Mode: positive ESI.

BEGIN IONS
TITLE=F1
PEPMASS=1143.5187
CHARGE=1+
1143.5160 82 precursor
1130.1981 4
938.7113 4
870.9209 4
745.7428 4
745.6126 3
685.2954 6 C29H49O18+
685.1785 100 C24H38NaO21+
365.1045 73 C12H22NaO11+
337.3726 6
337.3362 9
337.2974 4
239.7746 3
189.8373 4
180.1415 3
135.1178 3
END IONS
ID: Likely formula C53H84O25 ([M+Na]+, ion C53H84NaO25+). Likely class: Prenol lipids. Another ion of the same compound would help confirm this. tR 5.9 min.

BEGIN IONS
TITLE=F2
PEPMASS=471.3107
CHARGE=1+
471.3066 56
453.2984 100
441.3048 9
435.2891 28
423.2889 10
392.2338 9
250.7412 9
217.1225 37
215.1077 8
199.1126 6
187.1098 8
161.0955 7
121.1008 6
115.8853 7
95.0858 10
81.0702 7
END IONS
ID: No annotation. tR 5.9 min.

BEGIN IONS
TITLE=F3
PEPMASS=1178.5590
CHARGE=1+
1164.3848 4
1134.6041 4
823.8868 4
633.3605 10
596.8850 3
495.9695 3
491.2253 3
457.3302 67 C29H45O4+
439.3197 100 C29H43O3+
421.3091 9 C29H41O2+
387.6895 3
384.0075 3
363.0920 9 C14H19O11+
351.8177 3
339.0919 6 C12H19O11+
321.0806 3
208.9495 3
205.0704 54 C8H13O6+
187.0598 64 C8H11O5+
163.0598 26 C6H11O5+
159.0287 5 C6H7O5+
145.0494 16 C6H9O4+
143.1519 3
141.0178 17 C6H5O4+
127.0388 21 C6H7O3+
97.0288 16 C5H5O2+
91.0394 4
85.0288 11 C4H5O2+
END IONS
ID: Likely formula C55H84O26 ([M+NH4]+, ion C55H88NO26+). tR 6.0 min.

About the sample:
Sample origin: Camellia japonica
Mass spectrometer: Orbitrap Fusion
Sample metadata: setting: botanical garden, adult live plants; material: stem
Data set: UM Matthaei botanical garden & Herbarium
Tags: Plant peptides
